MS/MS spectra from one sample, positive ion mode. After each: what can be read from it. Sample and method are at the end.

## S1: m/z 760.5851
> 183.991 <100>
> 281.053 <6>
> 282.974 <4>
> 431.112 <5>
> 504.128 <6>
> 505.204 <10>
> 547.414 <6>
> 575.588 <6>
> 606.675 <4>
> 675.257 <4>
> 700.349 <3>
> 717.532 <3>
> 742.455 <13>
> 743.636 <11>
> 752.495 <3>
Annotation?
The ion is C42H83NO8P+. Class: Glycerophospholipids. RT 22.4 min.
Assigned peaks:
m/z 547.414 C30H60O6P+
m/z 183.991 C7H5O4P+•

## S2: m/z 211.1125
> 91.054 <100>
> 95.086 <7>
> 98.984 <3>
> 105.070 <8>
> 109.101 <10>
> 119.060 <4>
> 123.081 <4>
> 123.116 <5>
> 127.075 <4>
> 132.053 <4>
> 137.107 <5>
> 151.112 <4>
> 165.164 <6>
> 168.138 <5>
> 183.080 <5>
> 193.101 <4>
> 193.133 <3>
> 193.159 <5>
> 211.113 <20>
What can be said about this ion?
Likely formula C15H14O ([M+H]+, ion C15H15O+). Class: Linear 1,3-diarylpropanoids. RT 9.7 min.
Assigned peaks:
m/z 211.113 C15H15O+ (precursor)
m/z 193.101 C15H13+ (loss of H2O)
m/z 183.080 C13H11O+ (loss of C2H4)
m/z 123.081 C8H11O+ (loss of C7H4)
m/z 105.070 C8H9+
m/z 95.086 C7H11+
m/z 91.054 C7H7+

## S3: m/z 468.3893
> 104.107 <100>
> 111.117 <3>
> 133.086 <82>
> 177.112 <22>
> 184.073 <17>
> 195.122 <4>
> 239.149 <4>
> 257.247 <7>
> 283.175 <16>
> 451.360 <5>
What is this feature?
The ion is C24H54NO7+. Class: Organooxygen compounds. RT 17.4 min.
Assigned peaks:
m/z 283.175 C12H27O7+
m/z 257.247 C16H33O2+
m/z 195.122 C8H19O5+

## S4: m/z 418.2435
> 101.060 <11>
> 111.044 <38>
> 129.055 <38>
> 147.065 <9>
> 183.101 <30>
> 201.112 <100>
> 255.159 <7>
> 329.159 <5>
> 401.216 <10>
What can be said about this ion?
Level 3: C20H32O8 | [M+NH4]+ | (AA-BD)2 cylic or isomer | O=C1CCCCC(=O)OCCCCOC(=O)CCCCC(=O)OCCCCO1. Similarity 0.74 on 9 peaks. RT 6.8 min.
Assigned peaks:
m/z 401.216 C20H33O8+ (loss of NH3)
m/z 255.159 C14H23O4+
m/z 201.112 C10H17O4+
m/z 183.101 C10H15O3+
m/z 147.065 C6H11O4+
m/z 129.055 C6H9O3+
m/z 111.044 C6H7O2+
m/z 101.060 C5H9O2+

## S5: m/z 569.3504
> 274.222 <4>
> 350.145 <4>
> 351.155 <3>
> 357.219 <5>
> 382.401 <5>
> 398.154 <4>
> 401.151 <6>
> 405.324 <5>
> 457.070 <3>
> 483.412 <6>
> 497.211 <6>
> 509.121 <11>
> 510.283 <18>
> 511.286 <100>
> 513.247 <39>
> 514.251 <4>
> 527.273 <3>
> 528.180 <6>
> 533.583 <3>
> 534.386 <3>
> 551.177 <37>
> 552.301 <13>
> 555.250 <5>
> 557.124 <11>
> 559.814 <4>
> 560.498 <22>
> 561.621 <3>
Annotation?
No annotation. RT 10.8 min.

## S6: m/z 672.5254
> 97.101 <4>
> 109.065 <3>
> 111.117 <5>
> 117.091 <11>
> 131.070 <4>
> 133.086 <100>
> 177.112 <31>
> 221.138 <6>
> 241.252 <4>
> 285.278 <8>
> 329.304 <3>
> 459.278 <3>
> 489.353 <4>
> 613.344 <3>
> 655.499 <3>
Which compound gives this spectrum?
Likely formula C34H70O11 ([M+NH4]+, ion C34H74NO11+). Class: Organooxygen compounds. RT 20.6 min.
Assigned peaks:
m/z 285.278 C18H37O2+
m/z 241.252 C16H33O+
m/z 221.138 C10H21O5+
m/z 177.112 C8H17O4+
m/z 133.086 C6H13O3+
m/z 117.091 C6H13O2+
m/z 111.117 C8H15+
m/z 97.101 C7H13+
Chance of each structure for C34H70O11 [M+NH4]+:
CCCCCCCCCCCCCCOCCOCCOCCOCCOCCOCCOCCOCCOCCOCCO (0.49)
not listed (0.51)

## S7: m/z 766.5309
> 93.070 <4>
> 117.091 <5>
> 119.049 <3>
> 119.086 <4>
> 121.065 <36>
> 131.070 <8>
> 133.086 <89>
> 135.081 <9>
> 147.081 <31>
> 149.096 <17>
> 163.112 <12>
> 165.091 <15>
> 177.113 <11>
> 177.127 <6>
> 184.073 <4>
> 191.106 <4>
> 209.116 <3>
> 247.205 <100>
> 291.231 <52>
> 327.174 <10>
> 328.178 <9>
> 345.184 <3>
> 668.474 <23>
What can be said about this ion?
The ion is C39H76NO13+. Class: Phenol ethers. RT 13.9 min.
Assigned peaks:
m/z 668.474 C37H66NO9+ (loss of C2H10O4)
m/z 327.174 C24H23O+
m/z 291.231 C19H31O2+
m/z 247.205 C17H27O+
m/z 177.127 C12H17O+
m/z 177.113 C8H17O4+
m/z 165.091 C10H13O2+
m/z 163.112 C11H15O+
m/z 149.096 C10H13O+
m/z 147.081 C10H11O+
m/z 135.081 C9H11O+
m/z 133.086 C6H13O3+
m/z 131.070 C6H11O3+
m/z 121.065 C8H9O+
m/z 117.091 C6H13O2+
m/z 93.070 C7H9+

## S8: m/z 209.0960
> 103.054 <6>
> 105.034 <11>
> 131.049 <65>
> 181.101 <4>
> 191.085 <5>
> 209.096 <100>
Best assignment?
Likely formula C15H12O ([M+H]+, ion C15H13O+). Class: Linear 1,3-diarylpropanoids. RT 9.7 min.
Assigned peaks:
m/z 209.096 C15H13O+ (precursor)
m/z 191.085 C15H11+ (loss of H2O)
m/z 181.101 C14H13+ (loss of CO)
m/z 131.049 C9H7O+ (loss of C6H6)
m/z 105.034 C7H5O+
m/z 103.054 C8H7+
Chance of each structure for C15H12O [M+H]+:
Chalcone, O=C(C=Cc1ccccc1)c1ccccc1 (0.49)
not listed (0.51)

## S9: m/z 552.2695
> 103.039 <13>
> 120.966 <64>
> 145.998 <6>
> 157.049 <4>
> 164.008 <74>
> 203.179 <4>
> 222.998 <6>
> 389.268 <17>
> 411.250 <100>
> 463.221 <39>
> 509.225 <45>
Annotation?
Likely formula C26H44NO8P ([M+Na]+, ion C26H44NNaO8P+). Class: Glycerophospholipids. RT 15.4 min.
Assigned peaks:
m/z 509.225 C24H39NaO8P+ (loss of C2H5N)
m/z 463.221 C23H37NaO6P+ (loss of C3H7NO2)
m/z 411.250 C24H36NaO4+
m/z 222.998 C4H9NaO7P+
m/z 164.008 C2H8NNaO4P+
m/z 145.998 C2H6NNaO3P+
m/z 103.039 C4H7O3+
Chance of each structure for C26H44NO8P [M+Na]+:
CCCCCC=CCC=CCC=CCC=CCCCC(=O)OC(COC=O)COP(=O)(O)OCCN (in silico) (0.14)
CCCCCC=CCC=CCC=CCC=CCCCC(=O)OCC(COP(=O)(O)OCCN)OC=O (in silico) (0.06)
not listed (0.80)

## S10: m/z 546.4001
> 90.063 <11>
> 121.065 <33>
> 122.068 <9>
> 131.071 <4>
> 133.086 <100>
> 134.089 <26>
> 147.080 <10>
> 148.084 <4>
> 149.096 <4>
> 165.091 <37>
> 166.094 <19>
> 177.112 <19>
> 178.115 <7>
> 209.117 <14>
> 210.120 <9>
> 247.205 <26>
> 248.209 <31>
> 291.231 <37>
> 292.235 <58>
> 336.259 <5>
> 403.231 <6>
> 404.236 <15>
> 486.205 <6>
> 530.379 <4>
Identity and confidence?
Likely formula C29H52O8 ([M+NH4]+, ion C29H56NO8+). RT 15.2 min.
Assigned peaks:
m/z 403.231 C20H35O8+
m/z 291.231 C19H31O2+
m/z 247.205 C17H27O+
m/z 209.117 C12H17O3+
m/z 165.091 C10H13O2+
m/z 149.096 C10H13O+
m/z 147.080 C10H11O+
m/z 121.065 C8H9O+
Chance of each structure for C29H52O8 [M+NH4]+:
CCCCCCCCCc1ccc(OCCOCCOCCOCCOCCOCCOCCO)cc1 (0.35)
CCCCCCC(C)(C)c1ccc(OCCOCCOCCOCCOCCOCCOCCO)cc1 (0.15)
not listed (0.50)

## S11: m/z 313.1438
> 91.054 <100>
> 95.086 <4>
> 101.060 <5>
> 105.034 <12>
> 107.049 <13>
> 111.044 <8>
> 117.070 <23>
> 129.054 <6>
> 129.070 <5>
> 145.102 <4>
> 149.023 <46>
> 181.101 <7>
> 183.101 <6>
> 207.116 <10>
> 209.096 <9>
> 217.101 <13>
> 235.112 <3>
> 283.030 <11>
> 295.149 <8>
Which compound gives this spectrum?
Likely formula C19H20O4 ([M+H]+, ion C19H21O4+). Class: Benzene and substituted derivatives. RT 11.5 min.
Assigned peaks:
m/z 217.101 C17H13+ (loss of C2H8O4)
m/z 209.096 C15H13O+
m/z 207.116 C16H15+
m/z 183.101 C10H15O3+
m/z 181.101 C14H13+
m/z 149.023 C8H5O3+
m/z 129.070 C10H9+
m/z 129.054 C6H9O3+
m/z 117.070 C9H9+
m/z 111.044 C6H7O2+
m/z 107.049 C7H7O+
m/z 105.034 C7H5O+
m/z 101.060 C5H9O2+
m/z 91.054 C7H7+

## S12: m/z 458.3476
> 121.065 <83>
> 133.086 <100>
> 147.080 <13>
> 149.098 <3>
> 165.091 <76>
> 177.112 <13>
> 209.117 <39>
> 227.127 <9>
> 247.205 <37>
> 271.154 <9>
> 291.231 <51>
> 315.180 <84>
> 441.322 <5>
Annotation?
Likely formula C25H44O6 ([M+NH4]+, ion C25H48NO6+). Class: Benzene and substituted derivatives. RT 15.5 min.
Assigned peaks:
m/z 441.322 C25H45O6+ (loss of NH3)
m/z 315.180 C16H27O6+
m/z 271.154 C14H23O5+
m/z 247.205 C17H27O+
m/z 227.127 C12H19O4+
m/z 209.117 C12H17O3+
m/z 165.091 C10H13O2+
m/z 147.080 C10H11O+
m/z 121.065 C8H9O+
Chance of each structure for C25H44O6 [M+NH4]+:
CCCCCCC(C)(C)c1ccc(OCCOCCOCCOCCOCCO)cc1 (0.43)
CCCCCCCCCc1ccc(OCCOCCOCCOCCOCCO)cc1 (0.11)
CCCCCC(C)(CC)c1ccc(OCCOCCOCCOCCOCCO)cc1 (0.04)
CCC(C)CCC(CC)c1ccc(OCCOCCOCCOCCOCCO)cc1 (0.04)
not listed (0.38)

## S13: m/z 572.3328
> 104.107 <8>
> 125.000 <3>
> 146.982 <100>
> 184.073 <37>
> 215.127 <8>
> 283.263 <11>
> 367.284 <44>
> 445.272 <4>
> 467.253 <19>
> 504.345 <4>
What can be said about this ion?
Likely formula C27H52NO8P ([M+Na]+, ion C27H52NNaO8P+). Class: Glycerophospholipids. RT 18.5 min.
Assigned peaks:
m/z 467.253 C23H41NaO6P+
m/z 445.272 C23H42O6P+
m/z 367.284 C22H39O4+
m/z 283.263 C18H35O2+
m/z 215.127 C11H19O4+
m/z 146.982 C2H5NaO4P+
m/z 104.107 C5H14NO+
Chance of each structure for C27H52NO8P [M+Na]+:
CCCCCCCCC=CCCCCCCCC(=O)OCC(COP(=O)([O-])OCC[N+](C)(C)C)OC=O (0.10)
not listed (0.90)

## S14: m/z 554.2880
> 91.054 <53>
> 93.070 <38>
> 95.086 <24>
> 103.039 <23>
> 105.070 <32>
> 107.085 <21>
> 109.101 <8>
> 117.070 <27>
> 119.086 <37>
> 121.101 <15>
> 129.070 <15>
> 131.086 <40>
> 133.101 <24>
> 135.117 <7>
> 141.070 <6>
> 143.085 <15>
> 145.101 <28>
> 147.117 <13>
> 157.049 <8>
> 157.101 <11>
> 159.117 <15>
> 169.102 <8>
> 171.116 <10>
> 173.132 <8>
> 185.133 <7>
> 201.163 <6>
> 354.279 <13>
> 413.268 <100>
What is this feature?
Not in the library, but it fragments like LPE 22:6 offset by +27.9949 = +CO. (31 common, 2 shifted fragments) So [M+H]+ of C28H44NO8P. The scaffold is a hypothesis. RT 14.7 min.
Assigned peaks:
m/z 413.268 C26H37O4+
m/z 354.279 C24H36NO+
m/z 201.163 C15H21+
m/z 185.133 C14H17+
m/z 173.132 C13H17+
m/z 171.116 C13H15+
m/z 159.117 C12H15+
m/z 157.101 C12H13+
m/z 157.049 C7H9O4+
m/z 147.117 C11H15+
m/z 145.101 C11H13+
m/z 143.085 C11H11+
m/z 141.070 C11H9+
m/z 135.117 C10H15+
m/z 133.101 C10H13+
m/z 131.086 C10H11+
m/z 129.070 C10H9+
m/z 121.101 C9H13+
m/z 119.086 C9H11+
m/z 117.070 C9H9+
m/z 109.101 C8H13+
m/z 107.085 C8H11+
m/z 105.070 C8H9+
m/z 95.086 C7H11+
m/z 93.070 C7H9+
m/z 91.054 C7H7+

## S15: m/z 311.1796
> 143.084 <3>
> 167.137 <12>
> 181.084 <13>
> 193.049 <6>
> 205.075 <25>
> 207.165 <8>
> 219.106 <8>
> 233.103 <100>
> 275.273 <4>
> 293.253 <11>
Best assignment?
No annotation. RT 16.3 min.

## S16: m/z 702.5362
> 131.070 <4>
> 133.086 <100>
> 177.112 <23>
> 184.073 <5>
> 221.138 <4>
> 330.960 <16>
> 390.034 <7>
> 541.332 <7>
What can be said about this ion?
Likely formula C35H72O12 ([M+NH4]+, ion C35H76NO12+). Class: Organooxygen compounds. RT 17.7 min.
Assigned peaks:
m/z 221.138 C10H21O5+
m/z 177.112 C8H17O4+
m/z 133.086 C6H13O3+
m/z 131.070 C6H11O3+
Chance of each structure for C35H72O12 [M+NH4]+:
CCCCCCCCCCCCCOCCOCCOCCOCCOCCOCCOCCOCCOCCOCCOCCO (0.15)
CC(C)CCCCCCCCCCOCCOCCOCCOCCOCCOCCOCCOCCOCCOCCOCCO (0.11)
not listed (0.74)

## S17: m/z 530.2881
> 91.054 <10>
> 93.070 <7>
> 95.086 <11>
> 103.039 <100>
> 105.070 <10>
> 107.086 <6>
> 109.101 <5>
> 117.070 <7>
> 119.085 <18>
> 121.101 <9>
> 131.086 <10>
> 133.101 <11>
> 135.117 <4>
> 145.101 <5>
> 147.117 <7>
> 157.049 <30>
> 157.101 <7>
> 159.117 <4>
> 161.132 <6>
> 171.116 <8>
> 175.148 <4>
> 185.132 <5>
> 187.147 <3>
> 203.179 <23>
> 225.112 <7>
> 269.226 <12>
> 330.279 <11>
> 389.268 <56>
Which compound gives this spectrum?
Likely formula C26H44NO8P ([M+H]+, ion C26H45NO8P+). Class: Glycerophospholipids. RT 15.2 min.
Assigned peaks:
m/z 389.268 C24H37O4+
m/z 330.279 C22H36NO+
m/z 269.226 C20H29+
m/z 225.112 C12H17O4+
m/z 203.179 C15H23+
m/z 185.132 C14H17+
m/z 171.116 C13H15+
m/z 161.132 C12H17+
m/z 157.101 C12H13+
m/z 157.049 C7H9O4+
m/z 147.117 C11H15+
m/z 145.101 C11H13+
m/z 135.117 C10H15+
m/z 133.101 C10H13+
m/z 131.086 C10H11+
m/z 121.101 C9H13+
m/z 119.085 C9H11+
m/z 117.070 C9H9+
m/z 109.101 C8H13+
m/z 107.086 C8H11+
m/z 105.070 C8H9+
m/z 103.039 C4H7O3+
m/z 95.086 C7H11+
m/z 93.070 C7H9+
m/z 91.054 C7H7+
Chance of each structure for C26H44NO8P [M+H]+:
CCCCCC=CCC=CCC=CCC=CCCCC(=O)OCC(COP(=O)(O)OCCN)OC=O (in silico) (0.07)
CCCCCC=CCC=CCC=CCC=CCCCC(=O)OC(COC=O)COP(=O)(O)OCCN (in silico) (0.06)
not listed (0.87)

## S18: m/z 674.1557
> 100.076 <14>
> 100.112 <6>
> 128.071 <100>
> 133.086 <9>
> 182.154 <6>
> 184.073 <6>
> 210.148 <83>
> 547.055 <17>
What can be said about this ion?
Formula only (level 4): ion C27H32NO19+; adduct uncertain. RT 20.6 min.
Assigned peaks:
m/z 547.055 C20H19O18+
m/z 210.148 C12H20NO2+
m/z 182.154 C11H20NO+
m/z 133.086 C6H13O3+

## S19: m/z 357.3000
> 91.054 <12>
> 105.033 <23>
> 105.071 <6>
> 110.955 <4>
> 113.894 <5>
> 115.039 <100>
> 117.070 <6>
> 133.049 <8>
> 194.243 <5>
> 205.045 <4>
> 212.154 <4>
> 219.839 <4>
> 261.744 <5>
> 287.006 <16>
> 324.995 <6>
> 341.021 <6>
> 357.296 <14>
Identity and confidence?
Likely formula C21H40O4 ([M+H]+, ion C21H41O4+). Class: Fatty Acyls. RT 10.5 min.
Assigned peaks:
m/z 357.296 C21H41O4+ (precursor)
m/z 133.049 C5H9O4+
m/z 117.070 C9H9+
m/z 115.039 C5H7O3+
m/z 105.071 C8H9+
m/z 105.033 C7H5O+
m/z 91.054 C7H7+

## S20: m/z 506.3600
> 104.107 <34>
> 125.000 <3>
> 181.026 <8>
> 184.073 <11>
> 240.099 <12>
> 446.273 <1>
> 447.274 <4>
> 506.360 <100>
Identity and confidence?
Lipid LPC O-18:2 (C26H52NO6P, [M+H]+); chains and positions are not fixed. RT 20.3 min.
Assigned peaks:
m/z 506.360 C26H53NO6P+ (precursor)
m/z 240.099 C8H19NO5P+
m/z 184.073 C5H15NO4P+
m/z 181.026 C5H10O5P+
m/z 125.000 C2H6O4P+
m/z 104.107 C5H14NO+

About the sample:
Organism or sample type: Homo sapiens
Acquired on: LTQ Orbitrap Velos
Preparation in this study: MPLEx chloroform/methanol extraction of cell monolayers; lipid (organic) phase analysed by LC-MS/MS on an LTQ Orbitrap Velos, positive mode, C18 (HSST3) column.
Sample: extract: MPLEx chloroform/methanol, organic phase (lipids); material: cultured lung cells, lipid extract; treatment: mock infection; method: lipidomics LC-MS/MS, positive mode, C18 column, LTQ Orbitrap Velos; time: 7 h; strain: Calu-3
Study: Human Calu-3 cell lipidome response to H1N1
